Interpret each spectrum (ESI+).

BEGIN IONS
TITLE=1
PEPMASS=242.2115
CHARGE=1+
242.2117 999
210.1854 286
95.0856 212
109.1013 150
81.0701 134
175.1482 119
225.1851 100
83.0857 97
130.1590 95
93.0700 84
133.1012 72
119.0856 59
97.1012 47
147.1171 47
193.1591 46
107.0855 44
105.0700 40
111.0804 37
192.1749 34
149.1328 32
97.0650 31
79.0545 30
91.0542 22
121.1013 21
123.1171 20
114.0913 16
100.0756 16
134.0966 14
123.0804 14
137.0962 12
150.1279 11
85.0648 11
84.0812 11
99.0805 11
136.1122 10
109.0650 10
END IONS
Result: Ion formula C14H28NO2+; adduct and structure open. Estimated probability 1.00. Retention 562 s.
Assigned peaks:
79.0545 C6H7+
81.0701 C6H9+
83.0857 C6H11+
91.0542 C7H7+
93.0700 C7H9+
95.0856 C7H11+
97.0650 C6H9O+
97.1012 C7H13+
100.0756 C5H10NO+
105.0700 C8H9+
107.0855 C8H11+
109.1013 C8H13+
111.0804 C7H11O+
114.0913 C6H12NO+
119.0856 C9H11+
121.1013 C9H13+
123.1171 C9H15+
130.1590 C8H20N+
133.1012 C10H13+
147.1171 C11H15+ (loss of C3H13NO2)
149.1328 C11H17+ (loss of C3H11NO2)
175.1482 C13H19+ (loss of CH9NO2)
192.1749 C13H22N+ (loss of CH6O2)
193.1591 C13H21O+ (loss of CH7NO)
210.1854 C13H24NO+ (loss of CH4O)
225.1851 C14H25O2+ (loss of NH3)
242.2117 C14H28NO2+ (precursor)

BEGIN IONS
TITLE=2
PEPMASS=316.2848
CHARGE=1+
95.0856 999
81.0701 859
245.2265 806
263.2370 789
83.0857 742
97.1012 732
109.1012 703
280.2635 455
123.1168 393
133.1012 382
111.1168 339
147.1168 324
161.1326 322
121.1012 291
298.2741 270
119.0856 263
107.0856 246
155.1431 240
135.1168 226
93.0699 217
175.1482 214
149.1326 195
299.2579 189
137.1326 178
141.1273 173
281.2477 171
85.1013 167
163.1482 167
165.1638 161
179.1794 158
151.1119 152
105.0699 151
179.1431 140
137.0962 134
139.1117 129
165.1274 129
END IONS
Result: Ion formula C18H38NO3+; adduct and structure open. Estimated probability 1.00. Retention 563 s.
Assigned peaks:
81.0701 C6H9+
83.0857 C6H11+
85.1013 C6H13+
93.0699 C7H9+
95.0856 C7H11+
97.1012 C7H13+
105.0699 C8H9+
107.0856 C8H11+
109.1012 C8H13+
111.1168 C8H15+
119.0856 C9H11+
121.1012 C9H13+
123.1168 C9H15+
133.1012 C10H13+
135.1168 C10H15+
137.0962 C9H13O+
137.1326 C10H17+
139.1117 C9H15O+
141.1273 C9H17O+
147.1168 C11H15+
149.1326 C11H17+
151.1119 C10H15O+
155.1431 C10H19O+
161.1326 C12H17+
163.1482 C12H19+
165.1274 C11H17O+
165.1638 C12H21+
245.2265 C18H29+ (loss of H9NO3)
263.2370 C18H31O+ (loss of 2 H2O + NH3)
280.2635 C18H34NO+ (loss of 2 H2O)
281.2477 C18H33O2+ (loss of H2O + NH3)
298.2741 C18H36NO2+ (loss of H2O)
299.2579 C18H35O3+ (loss of NH3)

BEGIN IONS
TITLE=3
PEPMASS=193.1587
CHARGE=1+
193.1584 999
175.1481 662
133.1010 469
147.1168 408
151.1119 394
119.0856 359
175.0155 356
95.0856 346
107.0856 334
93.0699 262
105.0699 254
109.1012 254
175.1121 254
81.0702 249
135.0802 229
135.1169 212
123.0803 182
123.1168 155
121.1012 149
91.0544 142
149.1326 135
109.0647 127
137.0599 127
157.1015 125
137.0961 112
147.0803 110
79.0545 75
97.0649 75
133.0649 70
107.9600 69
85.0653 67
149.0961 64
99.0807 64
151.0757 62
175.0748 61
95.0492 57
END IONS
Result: Ion formula C13H21O+; adduct and structure open. Possibly formed in the source. Estimated probability 1.00. Retention 563 s.
Assigned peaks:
79.0545 C6H7+
81.0702 C6H9+
85.0653 C5H9O+
91.0544 C7H7+
93.0699 C7H9+
95.0492 C6H7O+ (loss of C7H14)
95.0856 C7H11+ (loss of C6H10O)
97.0649 C6H9O+ (loss of C7H12)
99.0807 C6H11O+ (loss of C7H10)
105.0699 C8H9+ (loss of C5H12O)
107.0856 C8H11+ (loss of C5H10O)
109.0647 C7H9O+ (loss of C6H12)
109.1012 C8H13+ (loss of C5H8O)
119.0856 C9H11+ (loss of C4H10O)
121.1012 C9H13+ (loss of C4H8O)
123.1168 C9H15+ (loss of C4H6O)
133.1010 C10H13+ (loss of C3H8O)
135.0802 C9H11O+ (loss of C4H10)
135.1169 C10H15+ (loss of C3H6O)
137.0961 C9H13O+ (loss of C4H8)
147.1168 C11H15+ (loss of C2H6O)
149.0961 C10H13O+ (loss of C3H8)
149.1326 C11H17+ (loss of C2H4O)
151.1119 C10H15O+ (loss of C3H6)
175.1481 C13H19+ (loss of H2O)
193.1584 C13H21O+ (precursor)

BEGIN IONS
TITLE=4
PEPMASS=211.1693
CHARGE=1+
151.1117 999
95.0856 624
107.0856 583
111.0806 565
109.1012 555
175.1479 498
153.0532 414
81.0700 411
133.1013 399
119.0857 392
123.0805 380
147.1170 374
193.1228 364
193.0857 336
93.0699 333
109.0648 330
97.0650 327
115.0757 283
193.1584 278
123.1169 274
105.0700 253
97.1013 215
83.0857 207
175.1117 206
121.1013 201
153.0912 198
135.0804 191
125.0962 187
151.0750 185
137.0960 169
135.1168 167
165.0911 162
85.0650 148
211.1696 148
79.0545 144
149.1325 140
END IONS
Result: C13H23O2+; most likely C13H22O2 as [M+H]+. No structure assigned. Estimated probability 0.96. Retention 563 s.
Assigned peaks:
79.0545 C6H7+
81.0700 C6H9+
83.0857 C6H11+
85.0650 C5H9O+
93.0699 C7H9+
95.0856 C7H11+
97.0650 C6H9O+
97.1013 C7H13+
105.0700 C8H9+
107.0856 C8H11+
109.0648 C7H9O+
109.1012 C8H13+
111.0806 C7H11O+
115.0757 C6H11O2+ (loss of C7H12)
121.1013 C9H13+ (loss of C4H10O2)
123.1169 C9H15+ (loss of C4H8O2)
125.0962 C8H13O+ (loss of C5H10O)
133.1013 C10H13+ (loss of C3H10O2)
135.1168 C10H15+ (loss of C3H8O2)
137.0960 C9H13O+ (loss of C4H10O)
147.1170 C11H15+ (loss of C2H8O2)
149.1325 C11H17+ (loss of C2H6O2)
151.1117 C10H15O+ (loss of C3H8O)
153.0912 C9H13O2+ (loss of C4H10)
175.1479 C13H19+ (loss of 2 H2O)
193.1584 C13H21O+ (loss of H2O)
211.1696 C13H23O2+ (precursor)

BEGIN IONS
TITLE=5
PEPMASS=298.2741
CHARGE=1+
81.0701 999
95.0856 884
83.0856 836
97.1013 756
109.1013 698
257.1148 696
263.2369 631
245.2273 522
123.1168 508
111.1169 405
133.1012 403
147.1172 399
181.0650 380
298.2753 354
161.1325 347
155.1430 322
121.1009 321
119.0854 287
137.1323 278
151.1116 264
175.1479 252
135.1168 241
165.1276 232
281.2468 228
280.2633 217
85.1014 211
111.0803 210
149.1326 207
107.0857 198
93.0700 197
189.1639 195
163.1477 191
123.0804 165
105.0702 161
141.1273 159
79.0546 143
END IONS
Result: Ion formula C18H36NO2+; adduct and structure open. Estimated probability 1.00. Retention 564 s.
Assigned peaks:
79.0546 C6H7+
81.0701 C6H9+
83.0856 C6H11+
85.1014 C6H13+
93.0700 C7H9+
95.0856 C7H11+
97.1013 C7H13+
105.0702 C8H9+
107.0857 C8H11+
109.1013 C8H13+
111.0803 C7H11O+
111.1169 C8H15+
119.0854 C9H11+
121.1009 C9H13+
123.1168 C9H15+
133.1012 C10H13+
135.1168 C10H15+
137.1323 C10H17+
141.1273 C9H17O+
147.1172 C11H15+
149.1326 C11H17+
151.1116 C10H15O+
155.1430 C10H19O+
161.1325 C12H17+
163.1477 C12H19+
245.2273 C18H29+ (loss of 2 H2O + NH3)
263.2369 C18H31O+ (loss of H2O + NH3)
280.2633 C18H34NO+ (loss of H2O)
298.2753 C18H36NO2+ (precursor)

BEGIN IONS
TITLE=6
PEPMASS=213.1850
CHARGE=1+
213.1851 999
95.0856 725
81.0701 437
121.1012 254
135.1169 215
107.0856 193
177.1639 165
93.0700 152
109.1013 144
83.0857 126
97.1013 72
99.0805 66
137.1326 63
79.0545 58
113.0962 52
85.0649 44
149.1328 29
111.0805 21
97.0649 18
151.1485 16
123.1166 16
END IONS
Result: C13H25O2+; most likely C13H24O2 as [M+H]+. No structure assigned. Estimated probability 0.89. Retention 572 s.
Assigned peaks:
79.0545 C6H7+
81.0701 C6H9+
83.0857 C6H11+
85.0649 C5H9O+
93.0700 C7H9+
95.0856 C7H11+
97.1013 C7H13+
99.0805 C6H11O+
107.0856 C8H11+
109.1013 C8H13+
113.0962 C7H13O+
135.1169 C10H15+ (loss of C3H10O2)
137.1326 C10H17+ (loss of C3H8O2)
177.1639 C13H21+ (loss of 2 H2O)
213.1851 C13H25O2+ (precursor)

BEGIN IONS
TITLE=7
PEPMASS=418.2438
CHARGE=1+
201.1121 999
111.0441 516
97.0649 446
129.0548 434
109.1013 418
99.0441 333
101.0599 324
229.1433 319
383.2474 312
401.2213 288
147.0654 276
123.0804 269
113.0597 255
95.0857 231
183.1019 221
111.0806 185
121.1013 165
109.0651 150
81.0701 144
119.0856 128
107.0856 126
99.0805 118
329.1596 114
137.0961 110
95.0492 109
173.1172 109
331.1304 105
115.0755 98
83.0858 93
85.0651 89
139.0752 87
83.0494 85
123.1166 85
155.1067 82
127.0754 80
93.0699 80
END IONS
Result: Ion formula C20H36NO8+; adduct and structure open. Estimated probability 1.00. Retention 573 s.
Assigned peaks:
81.0701 C6H9+
83.0494 C5H7O+
83.0858 C6H11+
85.0651 C5H9O+
93.0699 C7H9+
95.0492 C6H7O+
95.0857 C7H11+
97.0649 C6H9O+
99.0441 C5H7O2+
99.0805 C6H11O+
101.0599 C5H9O2+
107.0856 C8H11+
109.0651 C7H9O+
109.1013 C8H13+
111.0441 C6H7O2+
111.0806 C7H11O+
113.0597 C6H9O2+
115.0755 C6H11O2+
119.0856 C9H11+
121.1013 C9H13+
123.1166 C9H15+
127.0754 C7H11O2+
129.0548 C6H9O3+
137.0961 C9H13O+
139.0752 C8H11O2+
147.0654 C6H11O4+
155.1067 C9H15O2+
173.1172 C9H17O3+
183.1019 C10H15O3+
201.1121 C10H17O4+
229.1433 C12H21O4+
329.1596 C16H25O7+ (loss of C4H11NO)

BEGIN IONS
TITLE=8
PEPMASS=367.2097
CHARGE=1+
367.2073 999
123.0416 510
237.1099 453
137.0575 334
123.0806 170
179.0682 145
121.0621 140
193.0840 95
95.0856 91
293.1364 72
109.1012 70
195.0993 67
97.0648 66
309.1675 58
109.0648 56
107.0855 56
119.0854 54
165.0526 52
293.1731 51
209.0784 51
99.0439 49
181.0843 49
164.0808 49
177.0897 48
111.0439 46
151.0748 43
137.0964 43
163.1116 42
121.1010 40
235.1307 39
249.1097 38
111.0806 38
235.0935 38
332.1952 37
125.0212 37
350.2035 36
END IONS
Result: C18H32NaO6+; most likely C18H32O6 as [M+Na]+. No structure assigned. Estimated probability 0.95. Retention 576 s.
Assigned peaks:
95.0856 C7H11+
97.0648 C6H9O+
99.0439 C5H7O2+
107.0855 C8H11+
109.0648 C7H9O+
109.1012 C8H13+
111.0439 C6H7O2+
111.0806 C7H11O+
119.0854 C9H11+
121.0621 C6H10NaO+
121.1010 C9H13+
123.0416 C5H8NaO2+
125.0212 C4H6NaO3+
137.0575 C6H10NaO2+
137.0964 C9H13O+
151.0748 C9H11O2+
163.1116 C11H15O+
165.0526 C7H10NaO3+
177.0897 C9H14NaO2+
179.0682 C8H12NaO3+
181.0843 C8H14NaO3+
193.0840 C9H14NaO3+
195.0993 C9H16NaO3+
209.0784 C9H14NaO4+
235.0935 C11H16NaO4+
235.1307 C12H20NaO3+
237.1099 C11H18NaO4+
249.1097 C12H18NaO4+
293.1364 C14H22NaO5+ (loss of C4H10O)
293.1731 C15H26NaO4+ (loss of C3H6O2)
309.1675 C15H26NaO5+ (loss of C3H6O)
367.2073 C18H32NaO6+ (precursor)

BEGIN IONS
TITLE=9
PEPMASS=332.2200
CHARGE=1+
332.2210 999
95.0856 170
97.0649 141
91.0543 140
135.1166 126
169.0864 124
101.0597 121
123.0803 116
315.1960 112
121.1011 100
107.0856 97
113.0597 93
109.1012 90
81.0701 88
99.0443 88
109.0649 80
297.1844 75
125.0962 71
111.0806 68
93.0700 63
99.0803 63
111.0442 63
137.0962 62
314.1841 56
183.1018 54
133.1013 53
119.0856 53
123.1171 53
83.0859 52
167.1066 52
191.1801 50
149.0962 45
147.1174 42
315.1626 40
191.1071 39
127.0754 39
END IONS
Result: Ion formula C18H31NNaO3+; adduct and structure open. Another ion of the same compound would help confirm this. Estimated probability 0.93. Retention 586 s.
Assigned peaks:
81.0701 C6H9+
83.0859 C6H11+
91.0543 C7H7+
93.0700 C7H9+
95.0856 C7H11+
97.0649 C6H9O+
99.0443 C5H7O2+
99.0803 C6H11O+
101.0597 C5H9O2+
107.0856 C8H11+
109.0649 C7H9O+
109.1012 C8H13+
111.0442 C6H7O2+
111.0806 C7H11O+
113.0597 C6H9O2+
119.0856 C9H11+
121.1011 C9H13+
123.1171 C9H15+
125.0962 C8H13O+
127.0754 C7H11O2+
133.1013 C10H13+
135.1166 C10H15+
137.0962 C9H13O+
147.1174 C11H15+
149.0962 C10H13O+
167.1066 C10H15O2+
169.0864 C9H13O3+
183.1018 C10H15O3+
191.1071 C12H15O2+
191.1801 C14H23+
332.2210 C18H31NNaO3+ (precursor)

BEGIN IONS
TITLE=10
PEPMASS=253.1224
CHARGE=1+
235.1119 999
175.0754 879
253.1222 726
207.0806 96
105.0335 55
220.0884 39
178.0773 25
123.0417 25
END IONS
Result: C17H17O2+; most likely C17H16O2 as [M+H]+. No structure assigned. Estimated probability 0.99. Retention 588 s.
Assigned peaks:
105.0335 C7H5O+
175.0754 C11H11O2+ (loss of C6H6)
207.0806 C15H11O+ (loss of C2H6O)
235.1119 C17H15O+ (loss of H2O)
253.1222 C17H17O2+ (precursor)

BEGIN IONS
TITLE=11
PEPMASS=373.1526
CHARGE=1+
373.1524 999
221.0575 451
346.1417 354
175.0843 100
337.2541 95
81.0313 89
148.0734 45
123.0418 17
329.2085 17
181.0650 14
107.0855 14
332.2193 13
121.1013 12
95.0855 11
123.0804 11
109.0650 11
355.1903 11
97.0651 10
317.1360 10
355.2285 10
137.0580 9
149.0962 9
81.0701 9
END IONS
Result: C21H22N2NaO3+; most likely C21H22N2O3 as [M+Na]+. No structure assigned. Estimated probability 0.98. Retention 590 s.
Assigned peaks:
81.0313 C3H6NaO+
148.0734 C7H11NNaO+
175.0843 C8H12N2NaO+
221.0575 C13H10NaO2+
346.1417 C20H21NNaO3+ (loss of HCN)
373.1524 C21H22N2NaO3+ (precursor)

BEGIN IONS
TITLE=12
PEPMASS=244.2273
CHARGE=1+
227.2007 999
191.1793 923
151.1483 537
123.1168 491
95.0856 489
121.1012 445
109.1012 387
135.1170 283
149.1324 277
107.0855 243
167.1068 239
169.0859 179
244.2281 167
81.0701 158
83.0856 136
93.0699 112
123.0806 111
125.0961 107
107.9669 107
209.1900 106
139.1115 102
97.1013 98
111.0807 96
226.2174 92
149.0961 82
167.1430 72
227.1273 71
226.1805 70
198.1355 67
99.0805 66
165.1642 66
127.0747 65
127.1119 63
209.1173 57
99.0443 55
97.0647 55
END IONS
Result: Ion formula C14H30NO2+; adduct and structure open. Estimated probability 1.00. Retention 591 s.
Assigned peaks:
81.0701 C6H9+
83.0856 C6H11+
93.0699 C7H9+
95.0856 C7H11+
97.0647 C6H9O+
97.1013 C7H13+
99.0443 C5H7O2+
99.0805 C6H11O+
107.0855 C8H11+
109.1012 C8H13+
111.0807 C7H11O+
121.1012 C9H13+
123.1168 C9H15+
125.0961 C8H13O+
127.0747 C7H11O2+
127.1119 C8H15O+
149.1324 C11H17+ (loss of C3H13NO2)
151.1483 C11H19+ (loss of C3H11NO2)
165.1642 C12H21+ (loss of C2H9NO2)
167.1430 C11H19O+ (loss of C3H11NO)
191.1793 C14H23+ (loss of 2 H2O + NH3)
209.1900 C14H25O+ (loss of H2O + NH3)
226.2174 C14H28NO+ (loss of H2O)
227.2007 C14H27O2+ (loss of NH3)
244.2281 C14H30NO2+ (precursor)

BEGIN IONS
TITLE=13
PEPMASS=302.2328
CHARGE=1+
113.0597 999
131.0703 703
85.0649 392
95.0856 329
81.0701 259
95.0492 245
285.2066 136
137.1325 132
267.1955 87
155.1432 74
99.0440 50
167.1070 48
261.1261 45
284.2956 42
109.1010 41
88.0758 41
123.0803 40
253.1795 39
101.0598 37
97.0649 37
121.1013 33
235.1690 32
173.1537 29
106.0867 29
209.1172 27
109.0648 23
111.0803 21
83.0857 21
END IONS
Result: Ion formula C16H32NO4+; adduct and structure open. Estimated probability 1.00. Retention 591 s.
Assigned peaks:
81.0701 C6H9+
85.0649 C5H9O+
95.0492 C6H7O+
95.0856 C7H11+
99.0440 C5H7O2+
109.1010 C8H13+
113.0597 C6H9O2+
131.0703 C6H11O3+
137.1325 C10H17+
155.1432 C10H19O+
267.1955 C16H27O3+ (loss of H2O + NH3)
285.2066 C16H29O4+ (loss of NH3)

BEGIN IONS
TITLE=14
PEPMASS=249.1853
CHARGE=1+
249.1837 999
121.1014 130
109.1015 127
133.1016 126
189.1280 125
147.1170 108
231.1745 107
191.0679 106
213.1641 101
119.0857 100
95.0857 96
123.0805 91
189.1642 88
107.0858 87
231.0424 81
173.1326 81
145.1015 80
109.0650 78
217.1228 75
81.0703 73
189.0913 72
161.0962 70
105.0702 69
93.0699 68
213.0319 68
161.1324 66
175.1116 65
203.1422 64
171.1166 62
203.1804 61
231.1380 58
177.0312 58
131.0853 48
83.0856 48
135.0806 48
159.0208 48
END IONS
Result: Unknown. Retention 596 s.

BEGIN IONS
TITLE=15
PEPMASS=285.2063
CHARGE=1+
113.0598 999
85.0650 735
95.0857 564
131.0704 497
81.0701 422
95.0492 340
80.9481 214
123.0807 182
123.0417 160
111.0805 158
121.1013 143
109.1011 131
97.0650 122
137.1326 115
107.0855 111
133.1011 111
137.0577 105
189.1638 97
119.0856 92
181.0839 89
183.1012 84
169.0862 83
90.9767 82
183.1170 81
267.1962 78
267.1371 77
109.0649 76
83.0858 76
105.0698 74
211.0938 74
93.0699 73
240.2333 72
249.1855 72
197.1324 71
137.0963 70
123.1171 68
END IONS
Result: Ion formula C16H29O4+; adduct and structure open. Estimated probability 0.99. Retention 597 s.
Assigned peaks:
81.0701 C6H9+
83.0858 C6H11+
85.0650 C5H9O+
93.0699 C7H9+
95.0492 C6H7O+
95.0857 C7H11+
97.0650 C6H9O+
105.0698 C8H9+
107.0855 C8H11+
109.0649 C7H9O+
109.1011 C8H13+
111.0805 C7H11O+
113.0598 C6H9O2+
119.0856 C9H11+
121.1013 C9H13+
123.1171 C9H15+
131.0704 C6H11O3+
133.1011 C10H13+
137.0963 C9H13O+
137.1326 C10H17+
169.0862 C9H13O3+
183.1012 C10H15O3+
183.1170 C14H15+
189.1638 C14H21+ (loss of C2H8O4)
197.1324 C15H17+ (loss of CH12O4)
249.1855 C16H25O2+ (loss of 2 H2O)
267.1962 C16H27O3+ (loss of H2O)

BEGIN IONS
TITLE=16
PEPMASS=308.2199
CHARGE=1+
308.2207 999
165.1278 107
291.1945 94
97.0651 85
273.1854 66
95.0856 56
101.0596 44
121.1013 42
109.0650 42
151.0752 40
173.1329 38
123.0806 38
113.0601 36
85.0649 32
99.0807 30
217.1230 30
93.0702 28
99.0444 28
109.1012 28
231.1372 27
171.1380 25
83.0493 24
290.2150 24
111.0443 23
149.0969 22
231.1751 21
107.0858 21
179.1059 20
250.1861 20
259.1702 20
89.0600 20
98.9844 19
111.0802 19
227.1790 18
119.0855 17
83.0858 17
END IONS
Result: Ion formula C16H31NNaO3+; adduct and structure open. Another ion of the same compound would help confirm this. Estimated probability 0.95. Retention 600 s.
Assigned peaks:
83.0493 C5H7O+
83.0858 C6H11+
85.0649 C5H9O+
93.0702 C7H9+
95.0856 C7H11+
97.0651 C6H9O+
99.0444 C5H7O2+
99.0807 C6H11O+
101.0596 C5H9O2+
107.0858 C8H11+
109.0650 C7H9O+
109.1012 C8H13+
111.0443 C6H7O2+
111.0802 C7H11O+
113.0601 C6H9O2+
119.0855 C9H11+
121.1013 C9H13+
149.0969 C10H13O+
151.0752 C9H11O2+
165.1278 C11H17O+
171.1380 C10H19O2+
173.1329 C13H17+
231.1751 C16H23O+ (loss of H8NNaO2)
308.2207 C16H31NNaO3+ (precursor)

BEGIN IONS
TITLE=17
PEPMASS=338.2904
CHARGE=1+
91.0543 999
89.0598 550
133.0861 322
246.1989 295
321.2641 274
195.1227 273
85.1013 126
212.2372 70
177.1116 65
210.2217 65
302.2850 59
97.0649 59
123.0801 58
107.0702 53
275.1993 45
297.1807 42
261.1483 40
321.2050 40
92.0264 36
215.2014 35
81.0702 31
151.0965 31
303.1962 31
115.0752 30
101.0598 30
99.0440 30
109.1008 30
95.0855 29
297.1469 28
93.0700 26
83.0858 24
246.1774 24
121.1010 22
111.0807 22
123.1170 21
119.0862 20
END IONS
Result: C17H40NO5+; most likely C17H36O5 as [M+NH4]+. No structure assigned. Class: Organooxygen compounds. Estimated probability 0.96. Retention 603 s.
Assigned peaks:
85.1013 C6H13+
91.0543 C7H7+
97.0649 C6H9O+
107.0702 C4H11O3+
195.1227 C8H19O5+
210.2217 C14H28N+
212.2372 C14H30N+
321.2641 C17H37O5+ (loss of NH3)
Structure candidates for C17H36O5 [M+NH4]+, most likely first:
0.41 2-[2-[2-(2-nonoxyethoxy)ethoxy]ethoxy]ethanol, CCCCCCCCCOCCOCCOCCOCCO
0.03 2-[2-[2-[2-(7-methyloctoxy)ethoxy]ethoxy]ethoxy]ethanol, CC(C)CCCCCCOCCOCCOCCOCCO
0.56 none of these

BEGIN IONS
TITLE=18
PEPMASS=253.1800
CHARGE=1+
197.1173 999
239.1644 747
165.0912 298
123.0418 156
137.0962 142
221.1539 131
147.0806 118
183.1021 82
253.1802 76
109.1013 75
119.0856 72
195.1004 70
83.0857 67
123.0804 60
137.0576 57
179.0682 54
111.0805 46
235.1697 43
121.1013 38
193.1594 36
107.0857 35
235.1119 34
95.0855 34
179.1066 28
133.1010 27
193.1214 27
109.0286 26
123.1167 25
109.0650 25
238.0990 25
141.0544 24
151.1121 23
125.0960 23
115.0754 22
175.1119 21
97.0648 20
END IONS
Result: Ion formula C15H25O3+; adduct and structure open. Estimated probability 1.00. Retention 604 s.
Assigned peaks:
83.0857 C6H11+
109.1013 C8H13+
111.0805 C7H11O+
119.0856 C9H11+
137.0962 C9H13O+
165.0912 C10H13O2+ (loss of C5H12O)
183.1021 C10H15O3+ (loss of C5H10)
197.1173 C11H17O3+ (loss of C4H8)
221.1539 C14H21O2+ (loss of CH4O)
235.1697 C15H23O2+ (loss of H2O)
239.1644 C14H23O3+ (loss of CH2)
253.1802 C15H25O3+ (precursor)

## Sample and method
Source given for the study: environmental samples
MS platform: Q Exactive
Preparation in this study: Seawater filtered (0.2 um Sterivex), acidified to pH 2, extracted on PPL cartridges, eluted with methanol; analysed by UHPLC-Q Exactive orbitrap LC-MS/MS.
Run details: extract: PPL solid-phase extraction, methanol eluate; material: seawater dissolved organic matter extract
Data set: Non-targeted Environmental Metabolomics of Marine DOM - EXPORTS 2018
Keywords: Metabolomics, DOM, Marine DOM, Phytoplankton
